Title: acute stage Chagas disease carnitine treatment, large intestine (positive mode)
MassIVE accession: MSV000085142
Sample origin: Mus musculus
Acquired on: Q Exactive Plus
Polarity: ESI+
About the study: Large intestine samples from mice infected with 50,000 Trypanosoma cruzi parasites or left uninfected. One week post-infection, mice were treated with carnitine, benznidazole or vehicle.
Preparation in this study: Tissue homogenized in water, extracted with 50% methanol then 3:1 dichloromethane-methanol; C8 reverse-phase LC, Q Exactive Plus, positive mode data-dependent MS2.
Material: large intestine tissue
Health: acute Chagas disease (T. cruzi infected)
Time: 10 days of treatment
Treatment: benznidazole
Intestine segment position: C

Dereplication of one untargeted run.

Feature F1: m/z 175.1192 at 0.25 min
60.0563; I=44
70.0657; I=100 <C4H8N+>
71.0690; I=4
72.0814; I=4 <C4H10N+>
112.0870; I=6 <C5H10N3+>
116.0707; I=34 <C5H10NO2+>
117.0742; I=2
130.0974; I=13 <C5H12N3O+>
158.0923; I=9 <C6H12N3O2+>
175.1188; I=42 <precursor>
Neutral formula C6H14N4O2 ([M+H]+); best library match Arginine, SMILES N=C(N)NCCCC(N)C(=O)O. A positional isomer or stereoisomer could give the same spectrum. (Carboxylic acids and derivatives)

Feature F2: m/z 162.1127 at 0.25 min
55.0548; I=1
56.0500; I=1
57.0340; I=2 <C3H5O+>
60.0814; I=33 <C3H10N+>
61.0847; I=1
84.0449; I=13 <C4H6NO+>
85.0288; I=17 <C4H5O2+>
101.0599; I=2 <C5H9O2+>
102.0917; I=13 <C5H12NO+>
103.0393; I=41 <C4H7O3+>
104.0424; I=2
116.0707; I=5 <C5H10NO2+>
130.0496; I=3
160.1329; I=4
162.1123; I=100 <precursor>
Ion formula C7H16NO3+; adduct and structure open. Likely class: Organonitrogen compounds.

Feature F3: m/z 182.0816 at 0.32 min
60.0815; I=7
71.0735; I=2
86.0968; I=36
88.0219; I=3
91.0546; I=25 <C7H7+>
95.0495; I=9 <C6H7O+>
98.9843; I=5
119.0492; I=34 <C8H7O+>
120.0526; I=3
123.0441; I=46 <C7H7O2+>
124.0476; I=4
124.9998; I=27
136.0756; I=100 <C8H10NO+>
137.0790; I=8
147.0439; I=17 <C9H7O2+>
148.0473; I=2
165.0545; I=38 <C9H9O3+>
166.0591; I=3
182.0807; I=5 <precursor>
Ion formula C9H12NO3+; adduct and structure open. Likely class: Carboxylic acids and derivatives.

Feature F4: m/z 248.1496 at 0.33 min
58.0657; I=4
60.0814; I=11 <C3H10N+>
70.0656; I=3
72.0813; I=4 <C4H10N+>
84.0812; I=8 <C5H10N+>
85.0288; I=73 <C4H5O2+>
86.0322; I=3
87.0445; I=2
100.0759; I=4 <C5H10NO+>
101.0088; I=2
103.0392; I=10 <C4H7O3+>
104.1073; I=100 <C5H14NO+>
105.1104; I=7
118.0864; I=57 <C5H12NO2+>
129.0033; I=4
132.0766; I=3
143.0188; I=3
189.0756; I=5 <C8H13O5+>
221.0505; I=3
246.1810; I=4
248.1487; I=39 <precursor>
Lipid: CAR 4:0;O (C11H21NO5, [M+H]+). Only the carbons, unsaturation and extra oxygens of the chain are known.

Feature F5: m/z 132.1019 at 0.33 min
86.0968; I=32 <C5H12N+>
87.0557; I=4
90.0553; I=100 <C3H8NO2+>
91.0585; I=4
114.0662; I=3
Likely formula C6H13NO2 ([M+H]+, ion C6H14NO2+). Likely class: Carboxylic acids and derivatives.
Chance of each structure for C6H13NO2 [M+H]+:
0.06 2-(propan-2-ylamino)propanoic acid, CC(C)NC(C)C(=O)O
0.05 Leucine, CC(C)CC(N)C(=O)O
0.89 other

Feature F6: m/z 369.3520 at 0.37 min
55.0549; I=15 <C4H7+>
57.0706; I=17 <C4H9+>
67.0548; I=28 <C5H7+>
69.0704; I=25 <C5H9+>
81.0703; I=56 <C6H9+>
83.0860; I=22 <C6H11+>
91.0545; I=16 <C7H7+>
93.0702; I=27 <C7H9+>
95.0858; I=55 <C7H11+>
105.0701; I=29 <C8H9+>
107.0857; I=24 <C8H11+>
109.1013; I=43 <C8H13+>
119.0856; I=23 <C9H11+>
121.1011; I=21 <C9H13+>
123.1169; I=13 <C9H15+>
133.1011; I=22 <C10H13+>
135.1168; I=38 <C10H15+>
147.1167; I=61 <C11H15+>
149.1323; I=16 <C11H17+>
161.1323; I=50 <C12H17+>
175.1478; I=20 <C13H19+>
369.3508; I=100 <precursor>
Precursor ion composition C27H45+; no structure assigned.

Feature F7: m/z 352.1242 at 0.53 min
56.0503; I=18 <C3H6N+>
60.0451; I=40 <C2H6NO+>
67.0548; I=16 <C5H7+>
70.0657; I=100 <C4H8N+>
72.0813; I=35 <C4H10N+>
84.0449; I=47 <C4H6NO+>
84.0812; I=89 <C5H10N+>
86.0968; I=42 <C5H12N+>
96.0447; I=17 <C5H6NO+>
98.0604; I=17 <C5H8NO+>
110.0714; I=39
120.0809; I=70 <C8H10N+>
121.0286; I=46 <C7H5O2+>
129.1022; I=25
136.0757; I=78 <C8H10NO+>
160.0756; I=24 <C10H10NO+>
166.0865; I=28 <C9H12NO2+>
167.0340; I=27 <C8H7O4+>
179.0345; I=16 <C9H7O4+>
197.0444; I=19
274.0916; I=76 <C11H16NO7+>
334.1127; I=17 <C13H20NO9+>
Ion formula C13H22NO10+; adduct and structure open.

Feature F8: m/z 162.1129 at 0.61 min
55.0550; I=2 <C4H7+>
56.0502; I=7 <C3H6N+>
57.0342; I=3 <C3H5O+>
60.0814; I=29 <C3H10N+>
84.0448; I=34 <C4H6NO+>
84.0814; I=2 <C5H10N+>
84.9599; I=3
85.0288; I=14 <C4H5O2+>
91.0546; I=2 <C7H7+>
98.0601; I=2 <C5H8NO+>
100.0760; I=2 <C5H10NO+>
101.0600; I=2 <C5H9O2+>
102.0916; I=11 <C5H12NO+>
103.0392; I=36 <C4H7O3+>
104.0532; I=2
116.0708; I=16 <C5H10NO2+>
130.0500; I=8
133.0343; I=2
144.0654; I=2
145.0492; I=2
160.1331; I=5
162.1123; I=100 <precursor>
Ion formula C7H16NO3+; adduct and structure open.

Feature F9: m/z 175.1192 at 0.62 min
56.9655; I=5
60.0563; I=42
70.0657; I=100 <C4H8N+>
71.0497; I=2 <C4H7O+>
71.0690; I=5
72.0813; I=8 <C4H10N+>
84.0449; I=4
84.0812; I=7
86.0064; I=3
86.0969; I=3
91.0545; I=2
98.9758; I=2
112.0871; I=4 <C5H10N3+>
116.0707; I=39 <C5H10NO2+>
130.0652; I=3
130.0974; I=16 <C5H12N3O+>
131.0016; I=10
149.0119; I=7
158.0601; I=2
158.0922; I=10 <C6H12N3O2+>
159.0762; I=3
175.1189; I=47 <precursor>
C6H14N4O2, [M+H]+: Arginine or an isomer (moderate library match). NC(=N)NCCCC(N)C(=O)O. Compound class: Organic acids and derivatives / Carboxylic acids and derivatives.

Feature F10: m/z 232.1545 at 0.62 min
60.0814; I=9 <C3H10N+>
85.0288; I=100 <C4H5O2+>
86.0322; I=4
144.1017; I=2 <C7H14NO2+>
173.0806; I=12 <C8H13O4+>
232.1539; I=35 <precursor>
Lipid CAR 4:0 (C11H21NO4, [M+H]+), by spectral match. Branching and the place of the chain on the backbone are not determined. Compound class: acylcarnitine.

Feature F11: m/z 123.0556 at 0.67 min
53.0393; I=1
78.0343; I=3 <C5H4N+>
80.0499; I=22 <C5H6N+>
81.0532; I=1
94.0736; I=1
95.0494; I=1
96.0446; I=6 <C5H6NO+>
104.0577; I=5
106.0292; I=2 <C6H4NO+>
121.0842; I=11
123.0553; I=100 <precursor>
[M+H]+ of C6H6N2O: Nicotinamide, NC(=O)c1cccnc1. Likely class: Pyridines and derivatives.
Chance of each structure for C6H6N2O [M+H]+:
0.99 Nicotinamide, NC(=O)c1cccnc1
0.01 other

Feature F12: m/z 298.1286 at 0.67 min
55.0549; I=17 <C4H7+>
57.0705; I=22 <C4H9+>
67.0547; I=18 <C5H7+>
69.0704; I=32 <C5H9+>
70.0657; I=20 <C4H8N+>
81.0703; I=17 <C6H9+>
83.0860; I=22 <C6H11+>
84.0812; I=35 <C5H10N+>
87.0319; I=15
91.0546; I=33 <C7H7+>
95.0859; I=22 <C7H11+>
97.1016; I=17 <C7H13+>
120.0809; I=45 <C8H10N+>
126.0549; I=17 <C6H8NO2+>
130.0650; I=21 <C9H8N+>
131.0576; I=18
132.0807; I=26 <C9H10N+>
136.0617; I=35 <C4H10NO4+>
192.1017; I=28 <C11H14NO2+>
234.1119; I=56 <C13H16NO3+>
262.1068; I=54 <C14H16NO4+>
280.1174; I=100 <C14H18NO5+>
Likely formula C14H19NO6 ([M+H]+, ion C14H20NO6+).

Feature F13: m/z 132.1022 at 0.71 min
69.0704; I=5 <C5H9+>
84.0448; I=6 <C4H6NO+>
84.0811; I=3
86.0968; I=100 <C5H12N+>
87.0557; I=3
87.1001; I=6
90.0553; I=74 <C3H8NO2+>
91.0587; I=3
103.0545; I=9
132.1020; I=3 <precursor>
Ion formula C6H14NO2+; adduct and structure open. Likely class: Carboxylic acids and derivatives. Possibly formed in the source.

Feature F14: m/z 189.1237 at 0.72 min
56.9654; I=6
69.0704; I=10 <C5H9+>
70.0293; I=5
70.0657; I=10 <C4H8N+>
71.0497; I=7
72.0813; I=16 <C4H10N+>
76.0398; I=6
79.0547; I=5
84.0447; I=5 <C4H6NO+>
84.0812; I=23 <C5H10N+>
86.0968; I=100 <C5H12N+>
91.0546; I=11
100.0760; I=6
105.9631; I=7
118.0654; I=5
121.9660; I=5
130.0862; I=6 <C6H12NO2+>
132.1018; I=35 <C6H14NO2+>
143.1177; I=28 <C7H15N2O+>
146.0599; I=6
164.9840; I=5
189.1239; I=5 <precursor>
C8H16N2O3, [M+H]+: Gly-Ile or an isomer (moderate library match). CCC(C)C(NC(=O)CN)C(=O)O. Belongs to Carboxylic acids and derivatives.

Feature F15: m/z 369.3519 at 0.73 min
55.0549; I=16 <C4H7+>
57.0705; I=13 <C4H9+>
67.0548; I=28 <C5H7+>
69.0704; I=23 <C5H9+>
81.0703; I=51 <C6H9+>
83.0859; I=18 <C6H11+>
91.0546; I=15 <C7H7+>
93.0702; I=23 <C7H9+>
95.0858; I=58 <C7H11+>
105.0701; I=26 <C8H9+>
107.0858; I=22 <C8H11+>
109.1014; I=43 <C8H13+>
119.0855; I=19 <C9H11+>
121.1011; I=16 <C9H13+>
123.1169; I=18 <C9H15+>
133.1010; I=18 <C10H13+>
135.1168; I=36 <C10H15+>
147.1166; I=62 <C11H15+>
149.1321; I=15 <C11H17+>
161.1322; I=44 <C12H17+>
175.1480; I=17 <C13H19+>
369.3508; I=100 <precursor>
Ion formula C27H45+; adduct and structure open. Likely class: Steroids and steroid derivatives.

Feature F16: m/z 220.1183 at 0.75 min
60.0450; I=39
67.0548; I=9 <C5H7+>
70.0293; I=8 <C3H4NO+>
72.0449; I=11 <C3H6NO+>
84.0812; I=14
85.0651; I=12 <C5H9O+>
86.0968; I=32 <C5H12N+>
90.0553; I=100 <C3H8NO2+>
95.0495; I=8 <C6H7O+>
98.0239; I=14 <C4H4NO2+>
103.0756; I=7 <C5H11O2+>
116.0343; I=14 <C4H6NO3+>
124.0757; I=17 <C7H10NO+>
132.1018; I=24
136.9310; I=23
154.9416; I=25
172.9528; I=12
173.1279; I=12
175.0864; I=8
184.0969; I=20 <C9H14NO3+>
202.1072; I=33 <C9H16NO4+>
220.1175; I=48 <precursor>
Tentative: pantothenic acid (C9H17NO5, [M+H]+), CC(C)(CO)C(O)C(=O)NCCC(=O)O, or a close isomer. Belongs to Organic oxygen compounds > Organooxygen compounds.

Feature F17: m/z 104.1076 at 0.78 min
53.0393; I=1 <C4H5+>
56.0501; I=1 <C3H6N+>
56.9655; I=1
57.0341; I=1
58.0658; I=8 <C3H8N+>
60.0450; I=11 <C2H6NO+>
60.0814; I=25 <C3H10N+>
61.0112; I=1
68.0500; I=1
69.0340; I=4
85.0289; I=2
86.0604; I=4
87.0444; I=14
88.0397; I=1
95.0495; I=1
104.1072; I=100 <precursor>
Ion formula C5H14NO+; adduct and structure open. Likely class: Organonitrogen compounds. Possibly formed in the source.

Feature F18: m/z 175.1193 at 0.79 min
55.9351; I=5
56.9655; I=20
60.0563; I=43
70.0657; I=100 <C4H8N+>
71.0689; I=5
72.0813; I=10 <C4H10N+>
84.0812; I=11 <C5H10N+>
85.0289; I=5 <C4H5O2+>
86.0063; I=16
91.0546; I=7
112.9910; I=5
116.0707; I=36 <C5H10NO2+>
128.0164; I=9
128.9508; I=12
130.0650; I=12
130.0973; I=14 <C5H12N3O+>
131.0016; I=28
132.0115; I=6
149.0120; I=26
158.0599; I=16
158.0923; I=10 <C6H12N3O2+>
175.1190; I=46 <precursor>
Ion formula C6H15N4O2+; adduct and structure open. Likely class: Carboxylic acids and derivatives. Possibly formed in the source.

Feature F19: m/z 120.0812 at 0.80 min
55.0549; I=3 <C4H7+>
56.0502; I=8 <C3H6N+>
58.0657; I=2
59.0736; I=1
72.0813; I=20
73.0845; I=3
74.0605; I=10
91.0547; I=6 <C7H7+>
92.0501; I=1
93.0702; I=11 <C7H9+>
102.0552; I=1
102.0916; I=4
103.0545; I=40 <C8H7+>
104.0578; I=3
118.0863; I=10
120.0808; I=100 <precursor>
Ion formula C8H10N+; adduct and structure open. Possibly formed in the source.

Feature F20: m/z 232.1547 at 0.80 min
60.0814; I=8 <C3H10N+>
85.0288; I=100 <C4H5O2+>
86.0322; I=4
144.1019; I=2 <C7H14NO2+>
173.0806; I=10 <C8H13O4+>
232.1538; I=29 <precursor>
CAR 4:0, C11H21NO4, [M+H]+ (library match). Branching and the place of the chain on the backbone are not determined. Class: acylcarnitine.
